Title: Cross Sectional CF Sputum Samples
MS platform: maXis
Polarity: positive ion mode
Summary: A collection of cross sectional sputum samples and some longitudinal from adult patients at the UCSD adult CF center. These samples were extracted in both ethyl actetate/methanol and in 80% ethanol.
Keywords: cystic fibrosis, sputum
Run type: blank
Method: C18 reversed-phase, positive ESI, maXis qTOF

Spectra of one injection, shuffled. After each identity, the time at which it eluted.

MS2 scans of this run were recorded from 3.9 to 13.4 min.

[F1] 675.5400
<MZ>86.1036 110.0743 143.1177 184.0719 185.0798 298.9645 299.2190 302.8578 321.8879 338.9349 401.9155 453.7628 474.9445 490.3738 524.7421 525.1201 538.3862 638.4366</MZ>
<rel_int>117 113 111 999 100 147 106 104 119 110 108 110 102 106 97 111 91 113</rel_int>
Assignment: Fragments are those of a sphingomyelin. Mass fits SM 32:1;O2, C37H75N2O6P, as [M+H]+. Observed at 6.66 min.
Peak formulas, by exact mass: 143.1177 C7H15N2O+

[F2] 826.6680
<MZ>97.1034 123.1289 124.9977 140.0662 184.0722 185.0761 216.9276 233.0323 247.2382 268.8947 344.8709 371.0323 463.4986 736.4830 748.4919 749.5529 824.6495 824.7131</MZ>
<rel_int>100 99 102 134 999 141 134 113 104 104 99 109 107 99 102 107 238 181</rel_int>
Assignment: [M+H]+ of PC O-40:3, C48H92NO7P (rule-based lipid annotation). Observed at 7.73 min.

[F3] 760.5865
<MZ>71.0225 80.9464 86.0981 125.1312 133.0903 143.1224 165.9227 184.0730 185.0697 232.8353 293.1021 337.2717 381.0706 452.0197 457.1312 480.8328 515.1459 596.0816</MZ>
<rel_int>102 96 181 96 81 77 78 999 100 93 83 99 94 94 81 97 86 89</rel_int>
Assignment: [M+H]+ of PC 34:1, C42H82NO8P (rule-based lipid annotation). Observed at 7.07 min.
Peak formulas, by exact mass: 337.2717 C21H37O3+

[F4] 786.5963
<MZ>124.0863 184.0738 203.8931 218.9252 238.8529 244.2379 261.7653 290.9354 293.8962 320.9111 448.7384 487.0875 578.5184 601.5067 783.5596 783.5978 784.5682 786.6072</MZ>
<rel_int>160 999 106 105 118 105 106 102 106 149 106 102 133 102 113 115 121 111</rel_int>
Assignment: Fragments are those of a phosphatidylcholine. Mass fits PC 36:2, C44H84NO8P, as [M+H]+. Observed at 12.22 min.

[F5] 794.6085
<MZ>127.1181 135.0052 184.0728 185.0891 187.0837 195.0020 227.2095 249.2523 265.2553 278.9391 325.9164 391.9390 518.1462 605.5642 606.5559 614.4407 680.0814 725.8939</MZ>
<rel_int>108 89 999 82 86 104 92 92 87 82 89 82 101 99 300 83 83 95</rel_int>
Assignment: [M+H]+ of PC O-38:5, C46H84NO7P (rule-based lipid annotation). Observed at 7.07 min.
Peak formulas, by exact mass: 606.5559 C35H77NO4P+

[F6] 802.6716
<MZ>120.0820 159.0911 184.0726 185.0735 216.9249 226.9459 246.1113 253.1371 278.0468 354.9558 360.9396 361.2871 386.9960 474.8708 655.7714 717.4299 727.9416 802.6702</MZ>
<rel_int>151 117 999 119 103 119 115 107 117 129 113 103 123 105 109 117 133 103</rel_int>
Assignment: Level 3: PC O-38:1 | C46H92NO7P | [M+H]+. Only the total of carbons and double bonds is known. Observed at 7.33 min.

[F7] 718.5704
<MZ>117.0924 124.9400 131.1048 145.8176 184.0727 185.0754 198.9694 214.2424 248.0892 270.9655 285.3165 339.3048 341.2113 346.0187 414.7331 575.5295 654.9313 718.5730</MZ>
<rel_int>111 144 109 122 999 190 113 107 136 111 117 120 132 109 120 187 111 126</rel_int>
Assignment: Level 3: PC O-32:1 | C40H80NO7P | [M+H]+. Observed at 7.44 min.
Peak formulas, by exact mass: 718.5730 precursor; 341.2113 C22H29O3+; 339.3048 C25H39+; 285.3165 C19H41O+; 248.0892 C6H19NO7P+

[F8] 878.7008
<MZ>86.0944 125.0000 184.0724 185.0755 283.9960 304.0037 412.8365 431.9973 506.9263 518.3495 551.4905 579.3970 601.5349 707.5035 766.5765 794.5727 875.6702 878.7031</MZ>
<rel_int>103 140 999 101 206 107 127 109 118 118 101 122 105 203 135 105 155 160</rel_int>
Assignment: ether phosphatidylcholine; PC O-44:5; C52H96NO7P; [M+H]+. Observed at 9.11 min.
Peak formulas, by exact mass: 878.7031 precursor; 766.5765 C44H81NO7P+; 707.5035 C41H72O7P+; 125.0000 C2H6O4P+

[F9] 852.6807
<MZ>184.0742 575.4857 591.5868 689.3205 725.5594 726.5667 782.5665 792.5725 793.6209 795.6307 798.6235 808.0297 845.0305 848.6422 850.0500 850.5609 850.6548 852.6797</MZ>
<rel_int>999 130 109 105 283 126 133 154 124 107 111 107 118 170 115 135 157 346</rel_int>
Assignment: ether phosphatidylcholine; PC O-42:4; C50H94NO7P; [M+H]+. Observed at 9.78 min.
Peak formulas, by exact mass: 852.6797 precursor; 798.6235 C50H87O5P+•; 795.6307 C47H88O7P+; 591.5868 C43H75+

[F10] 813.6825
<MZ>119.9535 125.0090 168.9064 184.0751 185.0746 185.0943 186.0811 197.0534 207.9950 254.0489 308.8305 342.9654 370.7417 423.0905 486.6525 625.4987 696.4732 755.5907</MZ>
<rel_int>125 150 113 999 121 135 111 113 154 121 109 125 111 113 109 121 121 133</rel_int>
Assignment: sphingomyelin; SM 42:2;O2; C47H93N2O6P; [M+H]+. Only the total of carbons and double bonds is known. Observed at 7.35 min.
Peak formulas, by exact mass: 625.4987 C37H70O5P+; 185.0943 C6H18O4P+
